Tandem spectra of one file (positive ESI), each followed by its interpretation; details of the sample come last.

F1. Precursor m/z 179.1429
109.0650 <1000> C7H9O+ loss of C5H10
81.0703 <843> C6H9+ loss of C6H10O
179.1430 <514> C12H19O+ precursor
67.0548 <405> C5H7+
95.0858 <397> C7H11+ loss of C5H8O
79.0547 <316> C6H7+
91.0546 <293> C7H7+ loss of C5H12O
55.0549 <287> C4H7+
119.0857 <208> C9H11+ loss of C3H8O
123.0805 <183> C8H11O+ loss of C4H8
105.0700 <170> C8H9+ loss of C4H10O
83.0859 <165> C6H11+ loss of C6H8O
93.0703 <165> C7H9+ loss of C5H10O
69.0704 <159> C5H9+
95.0494 <140> C6H7O+ loss of C6H12
109.1015 <110> C8H13+ loss of C4H6O
161.1324 <105> C12H17+ loss of H2O
57.0341 <99> C3H5O+
81.0338 <92> C5H5O+ loss of C7H14
88.0219 <92>
71.0860 <86> C5H11+
55.0185 <85> C3H3O+
57.0705 <61> C4H9+
133.1010 <60> C10H13+ loss of C2H6O
111.0805 <57> C7H11O+ loss of C5H8
83.0494 <52> C5H7O+ loss of C7H12
110.0683 <45>
123.1172 <41> C9H15+ loss of C3H4O
ID: Composition C12H19O+; not identified further. Elutes at 1237 s.

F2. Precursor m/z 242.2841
242.2842 <1000> C16H36N+ precursor
57.0705 <219> C4H9+
71.0860 <159> C5H11+
85.1016 <96> C6H13+
87.0463 <18>
221.0388 <18>
129.9410 <17>
132.0037 <17>
51.9855 <15>
ID: Composition C16H36N+; not identified further. Class: Organonitrogen compounds. Elutes at 1242 s.

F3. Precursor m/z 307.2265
307.2273 <1000> C19H31O3+ precursor
215.1797 <496> C16H23+ loss of C3H8O3
81.0703 <295> C6H9+
67.0548 <284> C5H7+
135.1167 <266> C10H15+
95.0859 <254> C7H11+
121.1014 <246> C9H13+
129.0549 <231> C6H9O3+
93.0702 <211> C7H9+
149.1326 <193> C11H17+
233.1906 <179> C16H25O+ loss of C3H6O2
107.0858 <164> C8H11+
109.1015 <159> C8H13+
191.1794 <134> C14H23+
189.1645 <121> C14H21+
133.1012 <111> C10H13+
159.1165 <106> C12H15+
79.0547 <103> C6H7+
131.0856 <94> C10H11+
57.0341 <93> C3H5O+
123.1171 <92> C9H15+
145.1016 <90> C11H13+
173.1329 <90> C13H17+
155.0705 <85> C8H11O3+
69.0704 <81> C5H9+
119.0858 <71> C9H11+
83.0860 <65> C6H11+
103.0391 <65> C4H7O3+
ID: Composition C19H31O3+; not identified further. Elutes at 1242 s.

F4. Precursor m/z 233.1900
233.1898 <1000> C16H25O+ precursor
215.1795 <478> C16H23+ loss of H2O
135.1168 <266> C10H15+ loss of C6H10O
149.1325 <210> C11H17+ loss of C5H8O
121.1012 <152> C9H13+
93.0702 <141> C7H9+
173.1325 <99> C13H17+ loss of C3H8O
81.0702 <90> C6H9+
64.9836 <87>
133.1011 <87> C10H13+
147.1169 <82> C11H15+ loss of C5H10O
85.0650 <79> C5H9O+
159.1169 <77> C12H15+ loss of C4H10O
107.0857 <76> C8H11+
79.0546 <70> C6H7+
131.0855 <67> C10H11+
145.1011 <60> C11H13+ loss of C5H12O
57.0704 <50> C4H9+
123.1167 <50> C9H15+
64.9798 <47>
67.0548 <46> C5H7+
95.0858 <40> C7H11+
216.1824 <40>
119.0856 <37> C9H11+
91.0545 <33> C7H7+
205.1948 <33> C15H25+ loss of CO
99.0807 <33> C6H11O+
97.0649 <31> C6H9O+
ID: Composition C16H25O+; not identified further. Elutes at 1243 s.

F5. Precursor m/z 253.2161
235.2054 <1000> C16H27O+ loss of H2O
69.0704 <758> C5H9+
253.2166 <374> C16H29O2+ precursor
81.0703 <365> C6H9+
165.1276 <242> C11H17O+ loss of C5H12O
115.0758 <219> C6H11O2+
95.0858 <198> C7H11+
97.0649 <181> C6H9O+
81.0339 <173> C5H5O+
67.0547 <153> C5H7+
179.1434 <148> C12H19O+ loss of C4H10O
99.0807 <137> C6H11O+
83.0858 <132> C6H11+
93.0701 <124> C7H9+
73.0652 <124> C4H9O+
133.1010 <117> C10H13+
95.0496 <113> C6H7O+
236.2094 <105>
147.1169 <104>
79.0546 <103> C6H7+
109.1015 <90> C8H13+
107.0857 <79> C8H11+
217.1942 <66>
151.1116 <60> C10H15O+
121.1015 <54> C9H13+
105.0700 <53> C8H9+
123.1166 <52> C9H15+
161.1319 <50>
ID: Ion C16H29O2+, likely [M+H]+ of C16H28O2; structure open. Elutes at 1243 s.

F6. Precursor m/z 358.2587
277.1799 <1000> C17H25O3+ loss of C2H11NO2
156.0362 <447>
295.1907 <300> C17H27O4+ loss of C2H9NO
276.1306 <192>
137.0598 <163> C8H9O2+
228.0573 <118>
277.1356 <110>
278.1839 <106>
249.1850 <97> C16H25O2+
309.2061 <85> C18H29O4+ loss of CH7NO
293.0526 <68>
231.1741 <64> C16H23O+
147.0308 <60>
296.2948 <59>
149.0123 <55>
91.0547 <52> C7H7+
67.0548 <52> C5H7+
73.0288 <48> C3H5O2+
296.1937 <47>
158.9966 <45>
177.0070 <42>
195.1036 <42>
119.0856 <41> C9H11+
311.0657 <40>
237.0624 <37>
91.0392 <37>
81.0704 <36>
97.0286 <34>
ID: Ion C19H36NO5+, likely [M+NH4]+ of C19H32O5; structure open. Elutes at 1247 s.
Ranked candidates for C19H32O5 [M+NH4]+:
  COC(=O)CCCCCCCCCCC1(OC)OC(=O)C(C)=C1C (0.10)
  CCCCCCCCCCCC(CC1=CC(=O)OC1O)C(=O)OC (0.03)
  none of these (0.87)

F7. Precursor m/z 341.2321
277.1798 <1000> C17H25O3+ loss of C2H8O2
137.0596 <405> C8H9O2+
295.1905 <286> C17H27O4+ loss of C2H6O
249.1849 <156> C16H25O2+ loss of C3H8O3
278.1832 <132>
231.1741 <115> C16H23O+
111.0441 <73> C6H7O2+
203.1795 <48> C15H23+
296.1923 <38>
147.1168 <30>
175.1113 <30>
135.1166 <29>
313.2055 <28>
121.1014 <28>
125.0597 <26>
163.1122 <24>
309.2068 <23>
81.0703 <23>
213.1644 <22>
135.0805 <21>
133.1013 <20>
ID: Ion C19H33O5+, likely [M+H]+ of C19H32O5; structure open. Elutes at 1247 s.
Ranked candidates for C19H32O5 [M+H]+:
  COC(=O)CCCCCCCCCCC1(OC)OC(=O)C(C)=C1C (0.26)
  CCOC(=O)CCCCCCCCCCC1(O)OC(=O)C(C)=C1C (in silico) (0.03)
  none of these (0.71)

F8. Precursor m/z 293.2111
177.1272 <1000> C12H17O+
71.0861 <329> C5H11+
99.0807 <327> C6H11O+
275.1992 <168>
178.1313 <118>
161.0962 <115> C11H13O+
135.0801 <90> C9H11O+
149.1327 <85> C11H17+
81.0702 <83> C6H9+
159.1165 <81> C12H15+
151.1113 <75> C10H15O+
133.1014 <65> C10H13+
149.0230 <64>
95.0856 <63> C7H11+
91.0544 <59> C7H7+
293.2102 <59> C18H29O3+ precursor
67.0545 <57> C5H7+
127.0750 <46>
79.0548 <46> C6H7+
69.0704 <41> C5H9+
197.9542 <40>
104.1078 <40>
145.8343 <39>
124.8682 <37>
135.1165 <34> C10H15+
ID: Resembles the [M+H]+ spectrum of FA 18:3;O (m/z 295.2268); the precursor differs by -H2. So [M+H]+ of C18H28O3. The scaffold is a hypothesis. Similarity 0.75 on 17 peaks. Elutes at 1247 s.

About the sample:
Sample origin: Pavona decussata
Acquired on: ThermoTM Q-ExactiveTM mass spectrometer
Study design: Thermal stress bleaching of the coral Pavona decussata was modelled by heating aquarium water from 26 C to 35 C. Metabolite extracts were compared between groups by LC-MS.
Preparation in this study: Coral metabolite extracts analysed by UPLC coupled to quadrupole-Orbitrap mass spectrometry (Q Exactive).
Material: coral
Title: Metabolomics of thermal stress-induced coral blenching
